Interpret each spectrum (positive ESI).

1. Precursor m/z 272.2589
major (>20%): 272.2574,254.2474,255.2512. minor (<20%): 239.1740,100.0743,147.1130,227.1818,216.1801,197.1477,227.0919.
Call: Composition C16H34NO2+; not identified further. RT = 5.5 min.
Fragment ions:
272.2574 = precursor
254.2474 = C16H32NO+ (loss of H2O)

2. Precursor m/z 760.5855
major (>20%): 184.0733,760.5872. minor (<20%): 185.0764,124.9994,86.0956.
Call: Ion C42H83NO8P+, likely [M+H]+ of C42H82NO8P; structure open. Likely class: Glycerophospholipids. RT = 7.7 min.
Fragment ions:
760.5872 = precursor
184.0733 = C5H15NO4P+
124.9994 = C2H6O4P+

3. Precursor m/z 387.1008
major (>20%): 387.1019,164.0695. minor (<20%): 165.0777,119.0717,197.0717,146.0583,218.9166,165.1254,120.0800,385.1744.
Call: Ion C19H19N2O5S+, likely [M+H]+ of C19H18N2O5S; structure open. Likely class: Phenol ethers. RT = 2.6 min.
Fragment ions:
387.1019 = precursor
165.0777 = C9H11NO2+•
164.0695 = C9H10NO2+
120.0800 = C8H10N+
Ranked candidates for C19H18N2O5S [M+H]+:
O=C(O)Cc1ccc(CCOc2ccc(CC3SC(=O)NC3=O)cc2)nc1 (0.24)
O=C(O)Cc1ccc(CCOc2ccc(Cc3sc(=O)[nH]c3O)cc2)nc1 (0.23)
none of these (0.53)

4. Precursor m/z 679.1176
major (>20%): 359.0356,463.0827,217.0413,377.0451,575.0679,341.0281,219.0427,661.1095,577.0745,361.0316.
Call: Level 4: C21H25F3N4O18 | [M+H]+. RT = 5.3 min.
Fragment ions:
661.1095 = C21H24F3N4O17+ (loss of H2O)
577.0745 = C18H20F3N2O16+ (loss of C3H6N2O2)

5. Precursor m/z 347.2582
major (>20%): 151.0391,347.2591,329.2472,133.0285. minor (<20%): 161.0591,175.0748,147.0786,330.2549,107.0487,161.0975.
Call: Composition C22H35O3+; not identified further. Likely class: Benzene and substituted derivatives. May be an in-source fragment. RT = 8.1 min.
Fragment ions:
347.2591 = precursor
329.2472 = C22H33O2+ (loss of H2O)
175.0748 = C11H11O2+ (loss of C11H24O)
161.0591 = C10H9O2+ (loss of C12H26O)
151.0391 = C8H7O3+ (loss of C14H28)
133.0285 = C8H5O2+
107.0487 = C7H7O+

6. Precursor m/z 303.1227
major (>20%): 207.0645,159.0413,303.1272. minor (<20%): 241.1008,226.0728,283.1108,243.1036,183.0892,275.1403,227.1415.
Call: Composition C17H19O5+; not identified further. Likely class: Isocoumarans. RT = 3.3 min.
Fragment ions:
207.0645 = C11H11O4+ (loss of C6H8O)
Ranked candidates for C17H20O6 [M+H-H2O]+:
mycophenolic acid, COc1c(C)c2c(c(O)c1CC=C(C)CCC(=O)O)C(=O)OC2 (0.30)
none of these (0.70)

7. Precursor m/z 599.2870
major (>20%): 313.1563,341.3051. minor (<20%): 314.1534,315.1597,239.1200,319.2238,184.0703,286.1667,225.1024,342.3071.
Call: Ion C34H39N4O6+, likely [M+H]+ of C34H38N4O6; structure open. Likely class: Tetrapyrroles and derivatives. RT = 7.9 min.
Fragment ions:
314.1534 = C22H20NO+
313.1563 = C21H19N3+•
225.1024 = C14H13N2O+
Ranked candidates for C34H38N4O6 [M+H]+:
C=CC1=C(C)C(=Cc2[nH]c(Cc3[nH]c(C=C4NC(=O)C(C)=C4C=C)c(C)c3CCC(=O)O)c(CCC(=O)OC)c2C)NC1=O (0.17)
C=CC1=C(C)C(=O)NC1=Cc1[nH]c(C(C)c2[nH]c(C=C3NC(=O)C(C)=C3C=C)c(C)c2CCC(=O)O)c(CCC(=O)O)c1C (0.10)
C=CC1=C(C)C(=Cc2[nH]c(Cc3[nH]c(C=C4NC(=O)C(C)=C4C=C)c(C)c3CCC(=O)OC)c(CCC(=O)O)c2C)NC1=O (0.08)
C=CC1=C(C)C(=O)NC1=Cc1[nH]c(Cc2[nH]c(C=C3NC(=O)C(C)=C3C=C)c(C)c2CCC(=O)OC)c(CCC(=O)O)c1C (0.05)
none of these (0.60)

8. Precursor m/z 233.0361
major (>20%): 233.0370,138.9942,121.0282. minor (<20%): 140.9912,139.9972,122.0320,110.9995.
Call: Ion C13H10ClO2+, likely [M+H]+ of C13H9ClO2; structure open. Likely class: Benzene and substituted derivatives. RT = 6.2 min.
Fragment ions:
233.0370 = precursor
138.9942 = C7H4ClO+ (loss of C6H6O)
121.0282 = C7H5O2+ (loss of C6H5Cl)

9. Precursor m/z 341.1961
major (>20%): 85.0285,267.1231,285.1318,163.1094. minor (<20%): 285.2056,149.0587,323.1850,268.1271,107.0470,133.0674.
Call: Ion C18H29O6+, likely [M+H]+ of C18H28O6; structure open. Likely class: Benzene and substituted derivatives. RT = 5.8 min.
Fragment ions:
323.1850 = C18H27O5+ (loss of H2O)
285.2056 = C16H29O4+ (loss of C2O2)
285.1318 = C14H21O6+ (loss of C4H8)
267.1231 = C14H19O5+ (loss of C4H10O)
149.0587 = C9H9O2+ (loss of C9H20O4)
85.0285 = C4H5O2+
Ranked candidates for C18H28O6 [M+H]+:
CC(C)(C)c1cc(CCC(=O)OCC(CO)(CO)CO)ccc1O (in silico) (0.22)
none of these (0.78)

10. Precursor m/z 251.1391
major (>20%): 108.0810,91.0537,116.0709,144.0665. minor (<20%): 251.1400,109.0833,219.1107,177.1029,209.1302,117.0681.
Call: [M+H]+, C13H18N2O3, COCC(NC(C)=O)C(=O)NCc1ccccc1, Lacosamide [level 2]. RT = 2.4 min.
Fragment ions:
251.1400 = precursor
116.0709 = C5H10NO2+ (piece *C(COC)NC(C)=O)
108.0810 = C7H10N+ (piece *NCc1ccccc1)
91.0537 = C7H7+ benzyl/tropylium

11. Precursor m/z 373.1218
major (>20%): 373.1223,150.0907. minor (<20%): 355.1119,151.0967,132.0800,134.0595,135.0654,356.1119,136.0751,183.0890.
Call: Composition C19H21N2O4S+; not identified further. Likely class: Phenol ethers. RT = 2.6 min.
Fragment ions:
373.1223 = precursor
150.0907 = C9H12NO+
136.0751 = C8H10NO+
135.0654 = C5H11O4+
134.0595 = C8H8NO+
132.0800 = C9H10N+

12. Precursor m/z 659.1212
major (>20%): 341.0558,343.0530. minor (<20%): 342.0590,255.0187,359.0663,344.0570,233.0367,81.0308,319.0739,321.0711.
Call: Composition C34H30Cl2NaO8+; not identified further. Likely class: Benzene and substituted derivatives. RT = 6.1 min

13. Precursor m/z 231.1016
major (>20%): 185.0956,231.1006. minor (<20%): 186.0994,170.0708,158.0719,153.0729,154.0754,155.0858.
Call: Ion C14H15O3+, likely [M+H]+ of C14H14O3; structure open. Likely class: Naphthalenes. RT = 5.0 min.
Fragment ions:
231.1006 = precursor
185.0956 = C13H13O+ (loss of CH2O2)

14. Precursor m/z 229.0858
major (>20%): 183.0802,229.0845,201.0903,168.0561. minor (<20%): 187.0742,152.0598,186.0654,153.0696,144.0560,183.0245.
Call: Composition C14H13O3+; not identified further. RT = 3.8 min.
Fragment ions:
229.0845 = precursor
201.0903 = C13H13O2+ (loss of CO)
187.0742 = C12H11O2+ (loss of C2H2O)
183.0802 = C13H11O+ (loss of CH2O2)
168.0561 = C12H8O+•
153.0696 = C12H9+ (loss of C2H4O3)

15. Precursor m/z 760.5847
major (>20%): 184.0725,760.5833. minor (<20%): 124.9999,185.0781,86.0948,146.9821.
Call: Ion C42H83NO8P+, likely [M+H]+ of C42H82NO8P; structure open. Likely class: Glycerophospholipids. RT = 7.2 min.
Fragment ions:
760.5833 = precursor
184.0725 = C5H15NO4P+

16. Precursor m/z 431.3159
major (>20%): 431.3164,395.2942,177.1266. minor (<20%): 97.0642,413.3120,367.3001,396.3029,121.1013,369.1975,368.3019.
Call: Composition C27H43O4+; not identified further. RT = 7.2 min.
Fragment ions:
431.3164 = precursor
396.3029 = C27H40O2+•
395.2942 = C27H39O2+ (loss of 2 H2O)
367.3001 = C26H39O+ (loss of CH2O2 + H2O)
177.1266 = C12H17O+
121.1013 = C9H13+
97.0642 = C6H9O+

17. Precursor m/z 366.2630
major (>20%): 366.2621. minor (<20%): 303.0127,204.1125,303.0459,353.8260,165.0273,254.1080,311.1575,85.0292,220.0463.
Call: acylcarnitine; CAR 14:3; C21H35NO4; [M+H]+. The chain is known only by its carbons and double bonds. RT = 5.3 min.
Fragment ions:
366.2621 = precursor
85.0292 = C4H5O2+

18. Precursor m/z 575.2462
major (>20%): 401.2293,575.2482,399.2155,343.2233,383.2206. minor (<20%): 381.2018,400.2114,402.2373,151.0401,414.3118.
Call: Composition C28H40NaO11+; not identified further. RT = 5.0 min.
Fragment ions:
575.2482 = precursor
402.2373 = C22H35NaO5+•
401.2293 = C22H34NaO5+ (loss of C6H6O6)
399.2155 = C24H31O5+ (loss of C4H9NaO6)
383.2206 = C24H31O4+ (loss of C4H9NaO7)
381.2018 = C22H30NaO4+ (loss of C6H10O7)
343.2233 = C20H32NaO3+

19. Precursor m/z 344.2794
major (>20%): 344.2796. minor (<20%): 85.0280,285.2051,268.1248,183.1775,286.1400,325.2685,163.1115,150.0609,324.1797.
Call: Composition C19H38NO4+; not identified further. Likely class: Fatty Acyls. RT = 5.9 min.
Fragment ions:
344.2796 = precursor
285.2051 = C16H29O4+ (loss of C3H9N)
163.1115 = C11H15O+ (loss of C8H23NO3)
85.0280 = C4H5O2+

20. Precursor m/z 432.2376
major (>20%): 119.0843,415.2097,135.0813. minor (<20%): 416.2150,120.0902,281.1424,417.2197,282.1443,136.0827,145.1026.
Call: Composition C24H34NO6+; not identified further. RT = 6.2 min.
Fragment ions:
415.2097 = C24H31O6+ (loss of NH3)
119.0843 = C9H11+

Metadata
Source: Homo sapiens
Instrument: maXis 4G
Preparation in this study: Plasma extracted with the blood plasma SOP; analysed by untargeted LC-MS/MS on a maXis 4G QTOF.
Clinical group: liver cirrhosis
Material: blood plasma
Project: Nobel twin study blood plasma
Keywords: blood, serum, twins, NAFLD, Cirrhosis
MassIVE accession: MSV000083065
